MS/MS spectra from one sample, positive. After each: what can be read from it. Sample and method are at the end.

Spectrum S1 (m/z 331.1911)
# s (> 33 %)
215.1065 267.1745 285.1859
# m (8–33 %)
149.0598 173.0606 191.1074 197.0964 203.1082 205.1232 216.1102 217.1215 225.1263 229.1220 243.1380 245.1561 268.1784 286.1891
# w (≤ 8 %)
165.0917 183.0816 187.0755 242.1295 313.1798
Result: C20H26O4, seen as [M+H]+. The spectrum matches carnosol, CC(C)c1cc2c(c(O)c1O)C13CCCC(C)(C)C1CC2OC3=O (MSI level 2). RT = 6.6 min.
Annotated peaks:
  m/z 149.0598 C9H9O2+
  m/z 187.0755 C12H11O2+
  m/z 197.0964 C14H13O+
  m/z 215.1065 C14H15O2+
  m/z 217.1215 C14H17O2+
  m/z 225.1263 C16H17O+
  m/z 229.1220 C15H17O2+
  m/z 243.1380 C16H19O2+
  m/z 267.1745 C19H23O+
  m/z 285.1859 C19H25O2+
  m/z 313.1798 C20H25O3+

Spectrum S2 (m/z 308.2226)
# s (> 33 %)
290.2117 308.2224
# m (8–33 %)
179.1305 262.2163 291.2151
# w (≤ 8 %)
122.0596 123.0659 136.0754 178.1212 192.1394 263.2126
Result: Ion C18H30NO3+, likely [M+H]+ of C18H29NO3; structure open. RT = 4.7 min.
Annotated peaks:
  m/z 122.0596 C7H8NO+
  m/z 136.0754 C8H10NO+
  m/z 178.1212 C11H16NO+
  m/z 179.1305 C11H17NO+•
  m/z 262.2163 C17H28NO+
  m/z 290.2117 C18H28NO2+
  m/z 308.2224 C18H30NO3+ precursor

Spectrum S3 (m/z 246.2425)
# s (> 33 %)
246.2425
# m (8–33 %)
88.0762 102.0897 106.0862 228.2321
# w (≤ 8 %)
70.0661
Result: Composition C14H32NO2+; not identified further. RT = 5.1 min.
Annotated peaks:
  m/z 228.2321 C14H30NO+
  m/z 246.2425 C14H32NO2+ precursor

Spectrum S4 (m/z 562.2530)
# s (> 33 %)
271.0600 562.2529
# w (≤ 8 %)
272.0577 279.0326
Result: Ion C29H37N3NaO7+, likely [M+Na]+ of C29H37N3O7; structure open. This ion alone may not settle the call. RT = 4.0 min.
Annotated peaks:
  m/z 271.0600 C15H11O5+
  m/z 562.2529 C29H37N3NaO7+ precursor

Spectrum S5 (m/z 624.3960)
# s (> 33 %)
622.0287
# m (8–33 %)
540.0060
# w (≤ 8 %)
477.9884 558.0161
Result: Not annotated. RT = 6.2 min

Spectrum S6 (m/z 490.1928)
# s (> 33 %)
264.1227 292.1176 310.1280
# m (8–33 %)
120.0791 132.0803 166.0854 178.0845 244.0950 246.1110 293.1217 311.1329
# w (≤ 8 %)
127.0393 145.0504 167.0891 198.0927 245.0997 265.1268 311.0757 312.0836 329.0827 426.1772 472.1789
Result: Ion C21H32NO12+, likely [M+H]+ of C21H31NO12; structure open. RT = 0.5 min.
Possible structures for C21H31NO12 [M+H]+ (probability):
  O=C(O)C(Cc1ccccc1)NCC1(O)OCC(O)C(OC2OC(CO)C(O)C(O)C2O)C1O 0.24
  O=C(O)C(Cc1ccccc1)NCC1(O)OC(CO)C(OC2OC(CO)C(O)C(O)C2O)C1O (in silico) 0.06
  none of these 0.70
Annotated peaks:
  m/z 127.0393 C6H7O3+
  m/z 132.0803 C9H10N+
  m/z 166.0854 C9H12NO2+
  m/z 244.0950 C14H14NO3+
  m/z 246.1110 C14H16NO3+
  m/z 264.1227 C14H18NO4+
  m/z 292.1176 C15H18NO5+
  m/z 310.1280 C15H20NO6+
  m/z 311.0757 C14H15O8+
  m/z 472.1789 C21H30NO11+

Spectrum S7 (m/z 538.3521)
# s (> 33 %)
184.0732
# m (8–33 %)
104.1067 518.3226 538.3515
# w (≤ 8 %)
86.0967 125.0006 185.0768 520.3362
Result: Ion C26H53NO8P+, likely [M+H]+ of C26H52NO8P; structure open. RT = 5.8 min.
Annotated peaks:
  m/z 104.1067 C5H14NO+
  m/z 184.0732 C5H15NO4P+
  m/z 520.3362 C26H51NO7P+
  m/z 538.3515 C26H53NO8P+ precursor

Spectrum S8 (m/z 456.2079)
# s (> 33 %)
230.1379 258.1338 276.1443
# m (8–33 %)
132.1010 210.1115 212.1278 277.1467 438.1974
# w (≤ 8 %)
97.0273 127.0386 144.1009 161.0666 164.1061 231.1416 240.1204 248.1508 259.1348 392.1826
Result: Ion C18H34NO12+, likely [M+H]+ of C18H33NO12; structure open. RT = 0.4 min.
Possible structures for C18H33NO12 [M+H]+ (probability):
  CC(C)CC(NCC1(O)OCC(O)C(OC2OC(CO)C(O)C(O)C2O)C1O)C(=O)O 0.23
  CC(C)CC(NCC1(O)OC(CO)C(OC2OC(CO)C(O)C(O)C2O)C1O)C(=O)O 0.13
  none of these 0.64
Annotated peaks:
  m/z 127.0386 C6H7O3+
  m/z 132.1010 C6H14NO2+
  m/z 144.1009 C7H14NO2+
  m/z 210.1115 C11H16NO3+
  m/z 212.1278 C11H18NO3+
  m/z 230.1379 C11H20NO4+
  m/z 258.1338 C12H20NO5+
  m/z 276.1443 C12H22NO6+
  m/z 438.1974 C18H32NO11+

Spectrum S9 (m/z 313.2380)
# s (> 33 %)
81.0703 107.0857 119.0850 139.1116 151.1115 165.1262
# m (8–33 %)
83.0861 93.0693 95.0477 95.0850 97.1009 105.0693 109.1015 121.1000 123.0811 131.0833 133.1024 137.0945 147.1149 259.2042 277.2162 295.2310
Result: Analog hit: FA 18:3;O | [M+H]+ | delta +18.0106 | +H2O. Ion formula C18H33O4+. The link is tentative. RT = 6.8 min.
Annotated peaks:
  m/z 81.0703 C6H9+
  m/z 83.0861 C6H11+
  m/z 93.0693 C7H9+
  m/z 95.0850 C7H11+
  m/z 97.1009 C7H13+
  m/z 105.0693 C8H9+
  m/z 107.0857 C8H11+
  m/z 109.1015 C8H13+
  m/z 119.0850 C9H11+
  m/z 121.1000 C9H13+
  m/z 123.0811 C8H11O+
  m/z 139.1116 C9H15O+
  m/z 151.1115 C10H15O+
  m/z 165.1262 C11H17O+
  m/z 259.2042 C18H27O+
  m/z 277.2162 C18H29O2+

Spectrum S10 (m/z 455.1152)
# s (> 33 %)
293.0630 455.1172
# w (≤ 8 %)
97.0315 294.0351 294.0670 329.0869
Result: Ion C18H24NaO12+, likely [M+Na]+ of C18H24O12; structure open. RT = 0.6 min.
Possible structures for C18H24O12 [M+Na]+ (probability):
  Griselinoside, COC(=O)C1=COC(OC2OC(CO)C(O)C(O)C2O)C2C(C(=O)OC)CC(=O)C12 0.24
  Asperulosidic acid, CC(=O)OCC1=CC(O)C2C(C(=O)O)=COC(OC3OC(CO)C(O)C(O)C3O)C12 0.08
  none of these 0.68
Annotated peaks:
  m/z 293.0630 C12H14NaO7+
  m/z 329.0869 C14H17O9+
  m/z 455.1172 C18H24NaO12+ precursor

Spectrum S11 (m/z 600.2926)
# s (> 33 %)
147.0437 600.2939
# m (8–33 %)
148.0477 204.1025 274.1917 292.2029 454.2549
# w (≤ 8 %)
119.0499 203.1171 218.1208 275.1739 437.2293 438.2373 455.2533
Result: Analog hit: Dicoumaroyl Spermidine | O=C(C=Cc1ccc(O)cc1)NCCCCNCCCNC(=O)C=Cc1ccc(O)cc1 | [M+H]+ | delta +162.0528 | +C6H10O5. Formula C31H41N3O9, [M+H]+. The scaffold is a hypothesis. RT = 3.4 min.
Annotated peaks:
  m/z 119.0499 C8H7O+
  m/z 147.0437 C9H7O2+
  m/z 203.1171 C12H15N2O+
  m/z 204.1025 C12H14NO2+
  m/z 274.1917 C16H24N3O+
  m/z 275.1739 C16H23N2O2+
  m/z 438.2373 C25H32N3O4+
  m/z 454.2549 C22H36N3O7+
  m/z 455.2533 C26H35N2O5+
  m/z 600.2939 C31H42N3O9+ precursor

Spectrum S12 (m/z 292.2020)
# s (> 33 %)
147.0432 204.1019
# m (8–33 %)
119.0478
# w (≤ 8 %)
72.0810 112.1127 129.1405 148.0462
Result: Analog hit: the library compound | NCCCCNCCCNC(=O)C=Cc1ccccc1 | [M+H]+ | delta +15.9949 | +O. That gives C16H25N3O2 ([M+H]+). The formula is firmer than the structure. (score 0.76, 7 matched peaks). RT = 3.7 min.
Annotated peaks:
  m/z 72.0810 C4H10N+
  m/z 112.1127 C7H14N+
  m/z 119.0478 C6H5N3+•
  m/z 147.0432 C9H7O2+
  m/z 204.1019 C12H14NO2+

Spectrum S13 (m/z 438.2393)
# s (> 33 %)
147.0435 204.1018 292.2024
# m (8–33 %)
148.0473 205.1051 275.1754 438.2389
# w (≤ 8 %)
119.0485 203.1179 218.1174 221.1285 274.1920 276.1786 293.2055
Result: [M+H]+ of Dicoumaroyl Spermidine (C25H31N3O4); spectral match. O=C(C=Cc1ccc(O)cc1)NCCCCNCCCNC(=O)C=Cc1ccc(O)cc1. RT = 3.8 min.
Annotated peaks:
  m/z 119.0485 C8H7O+ from *C=Cc1ccc(O)cc1
  m/z 147.0435 C9H7O2+ coumaroyl acylium
  m/z 203.1179 C12H15N2O+
  m/z 204.1018 C12H14NO2+ from *CCCNC(=O)C=Cc1ccc(O)cc1
  m/z 221.1285 C12H17N2O2+ from *NCCCNC(=O)C=Cc1ccc(O)cc1
  m/z 275.1754 C16H23N2O2+
  m/z 292.2024 C16H26N3O2+
  m/z 438.2389 C25H32N3O4+ precursor

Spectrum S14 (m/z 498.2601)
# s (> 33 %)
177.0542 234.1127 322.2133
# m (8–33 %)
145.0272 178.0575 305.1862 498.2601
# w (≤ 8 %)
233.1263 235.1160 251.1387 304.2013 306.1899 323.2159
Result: [M+H]+, C27H35N3O6, COc1cc(C=CC(=O)NCCCCNCCCNC(=O)C=Cc2ccc(O)c(OC)c2)ccc1O, Di-feruloyl-spermidine [level 2]. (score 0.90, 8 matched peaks). RT = 3.9 min.
Annotated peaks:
  m/z 177.0542 C10H9O3+ feruloyl acylium
  m/z 234.1127 C13H16NO3+ from *CCCNC(=O)C=Cc1ccc(O)c(OC)c1
  m/z 305.1862 C17H25N2O3+
  m/z 498.2601 C27H36N3O6+ precursor

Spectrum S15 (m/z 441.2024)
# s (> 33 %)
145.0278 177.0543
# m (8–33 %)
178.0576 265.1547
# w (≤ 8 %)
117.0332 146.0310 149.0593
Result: Level 3: C24H28N2O6 | [M+H]+ | Diferuloyl putrescine or isomer | c1(C=CC(=O)NCCCCNC(=O)C=Cc2ccc(O)c(OC)c2)ccc(O)c(OC)c1. RT = 4.5 min.
Annotated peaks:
  m/z 117.0332 C8H5O+
  m/z 145.0278 C9H5O2+
  m/z 149.0593 C9H9O2+
  m/z 177.0543 C10H9O3+
  m/z 265.1547 C14H21N2O3+

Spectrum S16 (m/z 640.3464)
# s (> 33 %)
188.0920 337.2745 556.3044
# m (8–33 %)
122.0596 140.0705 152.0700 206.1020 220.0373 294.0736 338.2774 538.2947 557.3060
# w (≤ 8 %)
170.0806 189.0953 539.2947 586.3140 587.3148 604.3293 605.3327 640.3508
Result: Ion C29H55NO12P+, likely [M+H]+ of C29H54NO12P; structure open. RT = 6.6 min.
Possible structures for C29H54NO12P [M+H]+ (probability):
  CCCCCC=CCC=CCCCCCCCC(=O)OCC(O)COP(=O)(O)OCCNCC1(O)OCC(O)C(O)C1O 0.44
  CCCCCC=CCC=CCCCCCCCC(=O)OC(CO)COP(=O)(O)OCCNCC1(O)OCC(O)C(O)C1O 0.27
  Hexosyl LPE 18:2, CCCCCC=CCC=CCCCCCCCC(=O)OC(CO)COP(=O)(O)OCCNC1OC(CO)C(O)C(O)C1O 0.06
  none of these 0.23
Annotated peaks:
  m/z 122.0596 C7H8NO+
  m/z 140.0705 C7H10NO2+
  m/z 152.0700 C8H10NO2+
  m/z 170.0806 C8H12NO3+
  m/z 188.0920 C8H14NO4+
  m/z 206.1020 C8H16NO5+
  m/z 220.0373 C7H11NO5P+
  m/z 294.0736 C10H17NO7P+
  m/z 337.2745 C21H37O3+
  m/z 539.2947 C25H48O10P+
  m/z 556.3044 C28H47NO8P+
  m/z 586.3140 C29H49NO9P+
  m/z 640.3508 C29H55NO12P+ precursor

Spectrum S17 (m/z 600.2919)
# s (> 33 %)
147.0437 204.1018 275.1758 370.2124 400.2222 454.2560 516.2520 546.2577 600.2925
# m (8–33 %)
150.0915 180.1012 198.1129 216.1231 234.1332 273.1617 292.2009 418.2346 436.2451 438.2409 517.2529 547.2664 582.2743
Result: Ion C31H42N3O9+, likely [M+H]+ of C31H41N3O9; structure open. RT = 3.8 min.
Possible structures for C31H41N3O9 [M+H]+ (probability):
  O=C(C=Cc1ccc(O)cc1)NCCCN(CCCCNCC(=O)C(O)C(O)C(O)CO)C(=O)C=Cc1ccc(O)cc1 (in silico) 0.14
  none of these 0.86
Annotated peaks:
  m/z 147.0437 C9H7O2+
  m/z 150.0915 C9H12NO+
  m/z 180.1012 C10H14NO2+
  m/z 198.1129 C10H16NO3+
  m/z 204.1018 C12H14NO2+
  m/z 216.1231 C10H18NO4+
  m/z 234.1332 C10H20NO5+
  m/z 273.1617 C21H21+
  m/z 275.1758 C16H23N2O2+
  m/z 292.2009 C16H26N3O2+
  m/z 370.2124 C21H28N3O3+
  m/z 400.2222 C22H30N3O4+
  m/z 438.2409 C30H32NO2+
  m/z 546.2577 C31H36N3O6+
  m/z 600.2925 C31H42N3O9+ precursor

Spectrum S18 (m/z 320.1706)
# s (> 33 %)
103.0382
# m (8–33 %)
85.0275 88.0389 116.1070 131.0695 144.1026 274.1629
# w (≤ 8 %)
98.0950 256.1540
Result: Ion C14H26NO7+, likely [M+H]+ of C14H25NO7; structure open. RT = 3.0 min.
Annotated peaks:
  m/z 85.0275 C4H5O2+
  m/z 88.0389 C3H6NO2+
  m/z 103.0382 C4H7O3+
  m/z 116.1070 C6H14NO+
  m/z 131.0695 C6H11O3+
  m/z 256.1540 C13H22NO4+
  m/z 274.1629 C13H24NO5+

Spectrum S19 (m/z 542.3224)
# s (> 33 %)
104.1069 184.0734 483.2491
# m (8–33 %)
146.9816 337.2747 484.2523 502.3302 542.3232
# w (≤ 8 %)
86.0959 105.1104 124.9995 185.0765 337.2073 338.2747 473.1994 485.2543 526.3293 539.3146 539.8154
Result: Composition C26H50NNaO7P+; not identified further. RT = 6.8 min.
Annotated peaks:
  m/z 86.0959 C5H12N+
  m/z 104.1069 C5H14NO+
  m/z 146.9816 C2H5NaO4P+
  m/z 337.2747 C21H37O3+
  m/z 483.2491 C23H41NaO7P+
  m/z 502.3302 C26H49NO6P+

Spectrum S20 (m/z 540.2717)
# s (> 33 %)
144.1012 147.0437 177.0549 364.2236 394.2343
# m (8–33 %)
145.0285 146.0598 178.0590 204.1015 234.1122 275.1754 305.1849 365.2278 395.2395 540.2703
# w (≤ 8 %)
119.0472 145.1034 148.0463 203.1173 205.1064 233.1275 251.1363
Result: Ion C29H38N3O7+, likely [M+H]+ of C29H37N3O7; structure open. Class: Cinnamic acids and derivatives. RT = 4.0 min.
Annotated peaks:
  m/z 144.1012 C7H14NO2+
  m/z 145.0285 C9H5O2+
  m/z 146.0598 C9H8NO+
  m/z 147.0437 C9H7O2+
  m/z 177.0549 C10H9O3+
  m/z 203.1173 C12H15N2O+
  m/z 204.1015 C12H14NO2+
  m/z 233.1275 C13H17N2O2+
  m/z 234.1122 C13H16NO3+
  m/z 275.1754 C16H23N2O2+
  m/z 305.1849 C17H25N2O3+
  m/z 540.2703 C29H38N3O7+ precursor

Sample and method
Source given for the study: food metagenome
Instrument: maXis
Preparation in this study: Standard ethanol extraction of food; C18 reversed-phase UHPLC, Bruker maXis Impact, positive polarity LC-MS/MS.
Material: food
Method: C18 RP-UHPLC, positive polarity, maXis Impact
Extract: ethanol
Title: GFOP - Food - Plate9 complex
Keywords: Global FoodOmics, GFOP, food, complex, metabolome, microbiome
